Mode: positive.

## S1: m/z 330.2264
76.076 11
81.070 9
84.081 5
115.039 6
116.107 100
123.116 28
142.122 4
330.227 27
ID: C17H32NO5+; most likely C17H31NO5 as [M+H]+. No structure assigned. Class: Fatty Acyls. Confidence 0.96. RT 2.7 min.
Annotated peaks: 76.076: C3H10NO+; 81.070: C6H9+; 84.081: C5H10N+; 115.039: C5H7O3+; 116.107: C6H14NO+; 123.116: C9H15+; 142.122: C8H16NO+; 330.227: C17H32NO5+ (precursor)
Possible structures for C17H31NO5 [M+H]+ (probability): COCCN1C(C)(C)CC(OC(=O)CCCC(=O)O)CC1(C)C (in silico) (0.09); COCCN1C(C)(C)CC(OC(=O)CCC(=O)OC)CC1(C)C (in silico) (0.06); none of these (0.85)

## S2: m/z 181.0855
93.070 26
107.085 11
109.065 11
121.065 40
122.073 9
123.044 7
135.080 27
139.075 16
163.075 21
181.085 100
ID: Ion formula C10H13O3+; adduct and structure open. Confidence 1.00. RT 2.7 min.
Annotated peaks: 93.070: C7H9+; 107.085: C8H11+; 109.065: C7H9O+; 121.065: C8H9O+; 122.073: C8H10O+•; 123.044: C7H7O2+; 135.080: C9H11O+; 139.075: C8H11O2+; 163.075: C10H11O2+; 181.085: C10H13O3+ (precursor)

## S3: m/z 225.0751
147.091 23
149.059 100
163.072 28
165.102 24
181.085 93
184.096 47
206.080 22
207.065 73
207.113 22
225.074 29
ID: Ion formula C11H13O5+; adduct and structure open. Confidence 0.99. RT 2.7 min.
Annotated peaks: 149.059: C9H9O2+; 181.085: C10H13O3+; 207.065: C11H11O4+; 225.074: C11H13O5+ (precursor)
Possible structures for C11H12O5 [M+H]+ (probability): Clearanol B, C=C1c2oc(=O)cc(OC)c2C(O)OC1C (0.10); 3-(hydroxymethyl)-5,6-dimethoxy-3H-2-benzofuran-1-one, COc1cc2c(cc1OC)C(CO)OC2=O (0.04); none of these (0.86)

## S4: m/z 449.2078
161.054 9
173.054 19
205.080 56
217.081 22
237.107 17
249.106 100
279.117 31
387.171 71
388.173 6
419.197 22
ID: Unknown. RT 2.6 min.

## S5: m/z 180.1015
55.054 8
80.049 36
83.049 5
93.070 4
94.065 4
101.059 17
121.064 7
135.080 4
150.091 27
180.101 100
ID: Ion formula C10H14NO2+; adduct and structure open. Confidence 0.99. RT 2.8 min.
Annotated peaks: 55.054: C4H7+; 80.049: C5H6N+; 83.049: C5H7O+; 93.070: C7H9+; 94.065: C6H8N+; 101.059: C5H9O2+; 121.064: C8H9O+; 135.080: C9H11O+; 150.091: C9H12NO+; 180.101: C10H14NO2+ (precursor)

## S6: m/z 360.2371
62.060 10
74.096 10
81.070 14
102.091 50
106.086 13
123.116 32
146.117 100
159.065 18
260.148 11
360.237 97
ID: C18H34NO6+; most likely C18H33NO6 as [M+H]+. No structure assigned. Confidence 0.95. RT 2.7 min.
Annotated peaks: 62.060: C2H8NO+; 74.096: C4H12N+; 81.070: C6H9+; 102.091: C5H12NO+; 106.086: C4H12NO2+; 123.116: C9H15+; 146.117: C7H16NO2+; 159.065: C7H11O4+; 260.148: C12H22NO5+; 360.237: C18H34NO6+ (precursor)
Possible structures for C18H33NO6 [M+H]+ (probability): COC(=O)CCC(=O)OC1CC(C)(C)N(OCC(C)(C)O)C(C)(C)C1 (0.04); CC(C)(O)CON1C(C)(C)CC(OC(=O)CCCC(=O)O)CC1(C)C (0.03); CC1(C)CC(O)CC(C)(C)N1CCOCCOC(=O)CCCC(=O)O (in silico) (0.03); none of these (0.90)

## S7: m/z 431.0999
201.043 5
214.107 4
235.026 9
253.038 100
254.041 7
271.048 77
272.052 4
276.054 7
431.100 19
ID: No confident match or formula. RT 2.7 min.

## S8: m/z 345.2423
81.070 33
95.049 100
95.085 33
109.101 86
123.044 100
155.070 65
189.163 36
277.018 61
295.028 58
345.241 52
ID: Ion formula C22H33O3+; adduct and structure open. Class: Prenol lipids. Confidence 1.00. RT 2.7 min.
Annotated peaks: 81.070: C6H9+; 95.049: C6H7O+; 95.085: C7H11+; 109.101: C8H13+; 123.044: C7H7O2+; 155.070: C8H11O3+; 189.163: C14H21+; 345.241: C22H33O3+ (precursor)
Possible structures for C22H32O3 [M+H]+ (probability): Tricycloalternarene 5b, COC1CCC2=C(CC3C(C(C)=CCC=C(C)C)CCC3(C)O2)C1=O (0.08); Tricycloalternarene 5a, COC1CCC(=O)C2=C1OC1(C)CCC(C(C)=CCC=C(C)C)C1C2 (0.06); none of these (0.86)

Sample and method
Organism: Alternaria
Acquired on: Q Exactive
Extract: ethyl acetate
Time: 3 weeks
Method: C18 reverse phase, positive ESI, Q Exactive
Material: fungal culture extract
Title: Chemical and Genetic Fungal Diversity
